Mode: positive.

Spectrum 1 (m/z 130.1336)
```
72.0811(100) "C4H10N+ (loss of C2H6N2)",
84.0809(75) "C5H10N+ (loss of CH6N2)",
57.0703(29) "C4H9+ (loss of C2H7N3)",
113.1077(21) "C6H13N2+ (loss of NH3)",
59.0608(19) "C2H7N2+ (loss of C4H9N)",
74.0966(18) "C4H12N+ (loss of C2H4N2)",
70.0652(13) "C4H8N+ (loss of C2H8N2)",
56.0499(12) "C3H6N+ (loss of C3H10N2)",
130.1339(10) "C6H16N3+ (precursor)"
```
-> Likely formula C6H15N3 ([M+H]+, ion C6H16N3+). Likely class: Organonitrogen compounds. Estimated probability 0.98. tR 18.7 min. CE 53.
Chance of each structure for C6H15N3 [M+H]+: 0.20 N=CCNCCCCN (in silico); 0.80 other

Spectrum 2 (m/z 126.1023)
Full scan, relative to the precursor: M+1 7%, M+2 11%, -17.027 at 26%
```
109.0764(100) "C6H9N2+ (loss of NH3)",
68.0498(24) "C4H6N+ (loss of C2H6N2)",
126.1029(23) "C6H12N3+ (precursor)",
67.0421(11),
97.0765(7) "C5H9N2+ (loss of CH3N)",
80.0496(5) "C5H6N+ (loss of CH6N2)",
96.0685(4),
84.0811(3)
```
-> Likely formula C6H11N3 ([M+H]+, ion C6H12N3+). Likely class: Organonitrogen compounds. Estimated probability 1.00. tR 18.8 min. CE 53.

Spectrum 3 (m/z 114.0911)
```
114.0918(100) "C6H12NO+ (precursor)",
68.0499(12) "C4H6N+ (loss of C2H6O)",
69.0409(11),
79.0539(10) "C6H7+ (loss of H2O + NH3)",
66.9727(9)
```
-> Composition C6H12NO+; not identified further. Estimated probability 0.96. tR 18.8 min. CE 53.
Chance of each structure for C6H11NO [M+H]+: 0.12 8-oxa-3-azabicyclo[3.2.1]octane, C1CC2CNCC1O2; 0.07 3-oxa-8-azabicyclo[3.2.1]octane, C1CC2COCC1N2; 0.05 7-oxabicyclo[2.2.1]heptan-2-amine, NC1CC2CCC1O2; 0.76 other

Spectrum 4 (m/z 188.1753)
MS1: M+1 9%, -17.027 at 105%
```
72.0811(100) "C4H10N+",
114.0918(83) "C6H12NO+ (piece *CCCCN=C(C)O)",
84.0811(79) "C5H10N+",
58.0656(61) "C3H8N+",
171.1497(60) "C9H19N2O+ (loss of NH3)",
188.1764(53) "C9H22N3O+ (precursor)",
112.1119(29) "C7H14N+ (loss of C2H8N2O)",
147.9259(28),
54.9116(20)
```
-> N8-Acetylspermidine, C9H21N3O, [M+H]+, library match (level 2). SMILES CC(O)=NCCCCNCCCN. tR 19.6 min. CE 53.

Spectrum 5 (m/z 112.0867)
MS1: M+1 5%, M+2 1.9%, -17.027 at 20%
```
95.0607(100) "C5H7N2+ (loss of NH3)",
112.0872(23) "C5H10N3+ (precursor)",
68.0498(20) "C4H6N+ (loss of CH4N2)",
83.0606(10) "C4H7N2+ (loss of CH3N)"
```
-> Putatively Histamine (C5H9N3, [M+H]+): C(CN)c1c[nH]cn1. Class: Organic nitrogen compounds > Organonitrogen compounds. tR 19.8 min. CE 53.

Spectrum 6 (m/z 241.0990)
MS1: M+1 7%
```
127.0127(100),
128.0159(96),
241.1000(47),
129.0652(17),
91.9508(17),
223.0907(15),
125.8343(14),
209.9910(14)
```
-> Unknown. tR 19.9 min. CE 53.

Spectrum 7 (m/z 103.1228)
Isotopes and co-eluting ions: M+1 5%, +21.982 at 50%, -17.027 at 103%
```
72.0810(100) "C4H10N+ (loss of CH5N)",
58.0655(70) "C3H8N+ (loss of C2H7N)",
60.0811(31) "C3H10N+ (loss of C2H5N)",
83.9079(10)
```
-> Likely formula C5H14N2 ([M+H]+, ion C5H15N2+). Likely class: Organonitrogen compounds. Estimated probability 0.98. tR 20.3 min. CE 53.

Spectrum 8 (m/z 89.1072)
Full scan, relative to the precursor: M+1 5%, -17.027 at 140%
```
72.0810(100) "C4H10N+ (loss of NH3)",
72.0447(12),
71.0687(4)
```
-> [M+H]+ of C4H12N2: Putrescine, NCCCCN. Likely class: Organonitrogen compounds. Estimated probability 0.91. tR 21.7 min. CE 53.
Chance of each structure for C4H12N2 [M+H]+: 0.91 Putrescine, NCCCCN; 0.09 other

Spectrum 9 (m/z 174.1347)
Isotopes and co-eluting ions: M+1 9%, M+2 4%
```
70.0654(100) "C4H8N+",
98.0603(16),
115.0871(10) "C5H11N2O+ (loss of CH5N3)",
174.1355(10) "C6H16N5O+ (precursor)",
157.1092(9) "C6H13N4O+ (loss of NH3)",
98.8934(8),
91.9528(7),
60.0560(7),
58.0654(6) "C3H8N+"
```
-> Likely formula C6H15N5O ([M+H]+, ion C6H16N5O+). Estimated probability 0.97. tR 22.1 min. CE 53.
Chance of each structure for C6H15N5O [M+H]+: 0.44 2-amino-5-carbamimidamidopentanimidic acid, N=C(N)NCCCC(N)C(N)=O; 0.56 other

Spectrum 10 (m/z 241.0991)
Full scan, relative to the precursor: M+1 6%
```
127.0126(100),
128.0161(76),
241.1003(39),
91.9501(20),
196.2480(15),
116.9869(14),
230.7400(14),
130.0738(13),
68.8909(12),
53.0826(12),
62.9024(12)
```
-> No confident match or formula. tR 23.3 min. CE 53.

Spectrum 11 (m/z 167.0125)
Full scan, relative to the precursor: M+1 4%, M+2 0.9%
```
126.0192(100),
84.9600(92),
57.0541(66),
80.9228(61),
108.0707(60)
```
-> No confident match or formula. tR 23.5 min. CE 53.

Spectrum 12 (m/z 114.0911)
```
114.0918(100) "C6H12NO+ (precursor)",
55.0547(13) "C4H7+ (loss of C2H5NO)",
57.9109(11),
56.0500(10) "C3H6N+ (loss of C3H6O)",
59.0034(10)
```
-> Composition C6H12NO+; not identified further. Estimated probability 0.98. tR 23.8 min. CE 53.

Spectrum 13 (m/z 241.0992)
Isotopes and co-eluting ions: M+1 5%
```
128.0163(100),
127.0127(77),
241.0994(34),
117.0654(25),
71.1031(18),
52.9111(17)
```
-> Unknown. tR 26.5 min. CE 53.

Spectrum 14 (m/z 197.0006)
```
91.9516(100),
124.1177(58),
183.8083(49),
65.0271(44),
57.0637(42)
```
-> No annotation. tR 27.3 min. CE 53.

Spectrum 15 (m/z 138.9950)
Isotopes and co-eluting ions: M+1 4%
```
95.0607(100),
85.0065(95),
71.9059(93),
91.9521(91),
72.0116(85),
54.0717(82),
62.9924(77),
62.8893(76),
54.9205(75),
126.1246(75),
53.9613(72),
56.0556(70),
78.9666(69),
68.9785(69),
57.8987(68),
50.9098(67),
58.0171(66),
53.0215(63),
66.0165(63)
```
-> Not annotated. tR 27.5 min. CE 53.

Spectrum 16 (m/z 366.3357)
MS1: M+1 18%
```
67.0546(100) "C5H7+",
366.3392(90) "C23H44NO2+ (precursor)",
81.0701(57) "C6H9+",
55.0549(51) "C4H7+",
50.0744(28)
```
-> Composition C23H44NO2+; not identified further. Estimated probability 1.00. tR 28.1 min. CE 53.

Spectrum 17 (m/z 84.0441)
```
84.0447(100) "C4H6NO+ (precursor)",
56.0499(36) "C3H6N+ (loss of CO)",
63.9503(9),
53.9352(8)
```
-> Composition C4H6NO+; not identified further. Estimated probability 0.99. tR 28.8 min. CE 53.

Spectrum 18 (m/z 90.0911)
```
72.0810(100) "C4H10N+ (loss of H2O)",
90.0917(51) "C4H12NO+ (precursor)",
70.9639(10),
57.0578(10)
```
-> Likely formula C4H11NO ([M+H]+, ion C4H12NO+). Estimated probability 0.91. tR 29.2 min. CE 53.
Chance of each structure for C4H11NO [M+H]+: 0.41 Dimethylethanolamine, CN(C)CCO; 0.09 2-(ethylamino)ethanol, CCNCCO; 0.03 3-aminobutan-2-ol, CC(N)C(C)O; 0.47 other

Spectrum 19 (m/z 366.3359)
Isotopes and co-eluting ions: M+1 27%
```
67.0546(100) "C5H7+",
81.0702(75) "C6H9+",
366.3374(55) "C23H44NO2+ (precursor)",
136.1244(53),
280.7573(50),
55.0548(48) "C4H7+"
```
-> Composition C23H44NO2+; not identified further. Estimated probability 0.97. tR 29.3 min. CE 53.

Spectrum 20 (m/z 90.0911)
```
72.0810(100) "C4H10N+ (loss of H2O)",
90.0917(68) "C4H12NO+ (precursor)",
74.9928(18),
82.9245(17)
```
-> Likely formula C4H11NO ([M+H]+, ion C4H12NO+). Estimated probability 0.90. tR 30.4 min. CE 53.
Chance of each structure for C4H11NO [M+H]+: 0.41 Dimethylethanolamine, CN(C)CCO; 0.12 2-(ethylamino)ethanol, CCNCCO; 0.12 N-methylpropan-1-amine oxide, CCC[NH+](C)[O-]; 0.35 other

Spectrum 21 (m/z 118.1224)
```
72.0810(100) "C4H10N+ (loss of C2H6O)",
58.0656(56) "C3H8N+ (loss of C3H8O)",
55.0547(45) "C4H7+ (loss of C2H9NO)",
59.0734(25),
54.9172(16),
59.0495(15) "C3H7O+ (loss of C3H9N)",
88.1111(13)
```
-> Composition C6H16NO+; not identified further. Likely class: Organonitrogen compounds. Estimated probability 1.00. tR 30.9 min. CE 53.
Chance of each structure for C6H16NO [M]+: 0.10 2-methylcholine, CC(O)C[N+](C)(C)C; 0.90 other

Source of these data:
Sample origin: Rattus norvegicus
Instrument: Thermo Q Exactive Orbitrap
This injection: time: 3 weeks treatment; material: serum; dose: 15 mg/kg/day; health: control (group housed); treatment: fluoxetine; chromatography: HILIC; SeQuant ZIC-HILIC (150 x 2.1mm,5um)
Project: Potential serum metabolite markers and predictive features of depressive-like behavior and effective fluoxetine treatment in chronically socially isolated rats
